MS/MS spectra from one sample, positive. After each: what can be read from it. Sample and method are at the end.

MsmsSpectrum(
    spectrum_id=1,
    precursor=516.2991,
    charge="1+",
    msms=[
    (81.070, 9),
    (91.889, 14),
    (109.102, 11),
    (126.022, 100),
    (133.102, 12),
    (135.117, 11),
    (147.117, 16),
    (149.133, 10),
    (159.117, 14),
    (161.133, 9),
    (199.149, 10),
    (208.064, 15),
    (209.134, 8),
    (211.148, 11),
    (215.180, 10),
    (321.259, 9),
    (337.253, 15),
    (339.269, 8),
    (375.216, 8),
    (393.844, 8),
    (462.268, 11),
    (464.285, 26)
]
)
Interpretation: Ion C26H46NO7S+, likely [M+H]+ of C26H45NO7S; structure open. Class: Steroids and steroid derivatives. RT 4.4 min.
Peak formulas, by exact mass: 462.268 = C26H40NO4S+ loss of 3 H2O; 339.269 = C24H35O+; 337.253 = C24H33O+; 321.259 = C24H33+; 215.180 = C16H23+; 211.148 = C16H19+; 208.064 = C7H14NO4S+; 199.149 = C15H19+; 161.133 = C12H17+; 159.117 = C12H15+; 149.133 = C11H17+; 147.117 = C11H15+; 135.117 = C10H15+; 133.102 = C10H13+; 126.022 = C2H8NO3S+; 109.102 = C8H13+; 81.070 = C6H9+

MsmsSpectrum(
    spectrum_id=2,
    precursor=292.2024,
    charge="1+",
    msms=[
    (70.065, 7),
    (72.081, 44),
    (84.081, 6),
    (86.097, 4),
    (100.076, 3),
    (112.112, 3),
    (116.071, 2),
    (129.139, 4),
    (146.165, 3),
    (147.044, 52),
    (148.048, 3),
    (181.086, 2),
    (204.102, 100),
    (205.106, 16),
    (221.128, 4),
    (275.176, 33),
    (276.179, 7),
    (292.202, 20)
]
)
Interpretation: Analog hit: a known compound | NCCCCNCCCNC(=O)C=Cc1ccccc1 | [M+H]+ | delta +15.9949 | +O. Ion C16H26N3O2+, neutral C16H25N3O2. Most simply an extra oxygen (hydroxylated or oxidized form), position undetermined. The scaffold is a hypothesis. RT 2.3 min.
Peak formulas, by exact mass: 292.202 = C16H26N3O2+ precursor; 275.176 = C16H23N2O2+ loss of NH3; 221.128 = C12H17N2O2+ loss of C4H9N; 204.102 = C12H14NO2+ loss of C4H12N2; 147.044 = C9H7O2+; 112.112 = C7H14N+; 72.081 = C4H10N+

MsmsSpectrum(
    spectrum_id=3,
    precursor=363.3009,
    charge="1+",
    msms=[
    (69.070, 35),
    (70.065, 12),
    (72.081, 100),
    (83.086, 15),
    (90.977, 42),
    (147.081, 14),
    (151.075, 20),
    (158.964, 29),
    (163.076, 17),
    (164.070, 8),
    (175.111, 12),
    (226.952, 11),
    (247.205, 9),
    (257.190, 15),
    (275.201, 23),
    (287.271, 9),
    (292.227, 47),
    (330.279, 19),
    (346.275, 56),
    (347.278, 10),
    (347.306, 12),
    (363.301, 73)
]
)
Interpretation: Composition C22H39N2O2+; not identified further. This ion alone may not settle the call. RT 4.1 min.
Peak formulas, by exact mass: 363.301 = C22H39N2O2+ precursor; 346.275 = C22H36NO2+ loss of NH3; 292.227 = C18H30NO2+ loss of C4H9N; 287.271 = C16H35N2O2+ loss of C6H4; 275.201 = C18H27O2+ loss of C4H12N2; 247.205 = C17H27O+; 175.111 = C12H15O+; 164.070 = C9H10NO2+; 163.076 = C10H11O2+; 151.075 = C9H11O2+; 147.081 = C10H11O+; 83.086 = C6H11+; 72.081 = C4H10N+; 70.065 = C4H8N+; 69.070 = C5H9+

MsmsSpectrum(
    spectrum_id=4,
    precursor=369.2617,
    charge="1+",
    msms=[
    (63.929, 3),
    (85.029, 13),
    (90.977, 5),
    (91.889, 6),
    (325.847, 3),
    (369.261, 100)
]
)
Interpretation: No confident match or formula. RT 4.4 min.

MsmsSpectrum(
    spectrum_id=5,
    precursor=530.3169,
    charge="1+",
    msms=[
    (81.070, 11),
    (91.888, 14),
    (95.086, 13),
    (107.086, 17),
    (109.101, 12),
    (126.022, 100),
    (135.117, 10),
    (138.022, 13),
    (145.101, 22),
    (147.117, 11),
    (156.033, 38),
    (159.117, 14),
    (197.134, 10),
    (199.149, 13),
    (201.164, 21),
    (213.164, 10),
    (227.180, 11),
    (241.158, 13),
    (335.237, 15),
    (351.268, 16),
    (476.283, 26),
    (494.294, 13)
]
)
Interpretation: Ion C27H48NO7S+, likely [M+H]+ of C27H47NO7S; structure open. Class: Steroids and steroid derivatives. RT 3.9 min.
Peak formulas, by exact mass: 494.294 = C27H44NO5S+ loss of 2 H2O; 476.283 = C27H42NO4S+ loss of 3 H2O; 351.268 = C25H35O+; 335.237 = C24H31O+; 241.158 = C17H21O+; 227.180 = C17H23+; 213.164 = C16H21+; 201.164 = C15H21+; 199.149 = C15H19+; 197.134 = C15H17+; 159.117 = C12H15+; 156.033 = C3H10NO4S+; 147.117 = C11H15+; 145.101 = C11H13+; 138.022 = C3H8NO3S+; 135.117 = C10H15+; 126.022 = C2H8NO3S+; 109.101 = C8H13+; 107.086 = C8H11+; 95.086 = C7H11+; 81.070 = C6H9+
Ranked candidates for C27H47NO7S [M+H]+: CC(CCCC(=O)NCCS(=O)(=O)O)C1CCC2C3C(O)CC4CC(O)CCC4(C)C3CC(O)C12C (in silico) 15%; CCC12C(O)CC3C(C(O)CC4CC(O)CCC43C)C1CCC2C(C)CCC(=O)NCCS(=O)(=O)O 3%; not listed 82%

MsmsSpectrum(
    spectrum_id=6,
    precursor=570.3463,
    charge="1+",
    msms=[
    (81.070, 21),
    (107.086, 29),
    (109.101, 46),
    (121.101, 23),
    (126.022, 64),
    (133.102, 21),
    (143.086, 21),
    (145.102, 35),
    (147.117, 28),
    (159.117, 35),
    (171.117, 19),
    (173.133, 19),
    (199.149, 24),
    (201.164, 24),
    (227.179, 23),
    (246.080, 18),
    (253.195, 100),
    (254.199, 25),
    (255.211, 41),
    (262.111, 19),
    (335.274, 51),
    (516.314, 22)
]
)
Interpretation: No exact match. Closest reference: (((3a,7a,12a)-3,7,12-trihydroxy-24-oxocholan-22-en-24-yl)amino)ethanesulfonic acid, CC(C=CC(=O)NCCS(=O)(=O)O)C1CCC2C3C(O)CC4CC(O)CCC4(C)C3CC(O)C12C ([M+H]+ 514.2833), shifted by +56.0626 (+C4H8). So [M+H]+ of C30H51NO7S. Treat the relationship as a lead only. RT 4.2 min.
Peak formulas, by exact mass: 255.211 = C19H27+; 253.195 = C19H25+; 227.179 = C17H23+; 201.164 = C15H21+; 199.149 = C15H19+; 173.133 = C13H17+; 171.117 = C13H15+; 159.117 = C12H15+; 147.117 = C11H15+; 145.102 = C11H13+; 143.086 = C11H11+; 133.102 = C10H13+; 126.022 = C2H8NO3S+; 121.101 = C9H13+; 109.101 = C8H13+; 107.086 = C8H11+; 81.070 = C6H9+

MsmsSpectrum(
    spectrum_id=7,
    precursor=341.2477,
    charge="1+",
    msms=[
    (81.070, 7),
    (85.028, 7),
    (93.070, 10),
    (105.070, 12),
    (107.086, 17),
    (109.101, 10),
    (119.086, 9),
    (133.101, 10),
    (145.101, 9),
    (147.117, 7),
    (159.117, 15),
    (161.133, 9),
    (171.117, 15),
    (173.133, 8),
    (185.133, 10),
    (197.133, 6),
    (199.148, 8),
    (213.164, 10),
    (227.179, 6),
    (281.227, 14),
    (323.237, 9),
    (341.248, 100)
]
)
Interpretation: Composition C23H33O2+; not identified further. Class: Steroids and steroid derivatives. RT 4.0 min.
Peak formulas, by exact mass: 341.248 = C23H33O2+ precursor; 323.237 = C23H31O+ loss of H2O; 281.227 = C21H29+ loss of C2H4O2; 227.179 = C17H23+; 213.164 = C16H21+; 199.148 = C15H19+; 197.133 = C15H17+; 185.133 = C14H17+; 173.133 = C13H17+; 171.117 = C13H15+; 161.133 = C12H17+; 159.117 = C12H15+; 147.117 = C11H15+; 145.101 = C11H13+; 133.101 = C10H13+; 119.086 = C9H11+; 109.101 = C8H13+; 107.086 = C8H11+; 105.070 = C8H9+; 93.070 = C7H9+; 85.028 = C4H5O2+; 81.070 = C6H9+

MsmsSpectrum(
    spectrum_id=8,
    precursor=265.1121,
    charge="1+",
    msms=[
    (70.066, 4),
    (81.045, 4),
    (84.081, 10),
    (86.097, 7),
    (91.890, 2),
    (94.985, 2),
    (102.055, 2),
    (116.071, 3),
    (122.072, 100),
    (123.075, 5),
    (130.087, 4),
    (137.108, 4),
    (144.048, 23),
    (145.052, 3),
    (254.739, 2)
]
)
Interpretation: Composition C12H17N4OS+; not identified further. Class: Diazines. RT 0.6 min.
Peak formulas, by exact mass: 144.048 = C6H10NOS+; 122.072 = C6H8N3+; 86.097 = C5H12N+; 84.081 = C5H10N+; 81.045 = C4H5N2+

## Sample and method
Organism or sample type: Mus musculus
Instrument: Q Exactive
Treatment: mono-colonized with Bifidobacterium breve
Material: feces
Study: Mono-Colonized GF Reporter Mice
Keywords: Germ-free, Mouse
MassIVE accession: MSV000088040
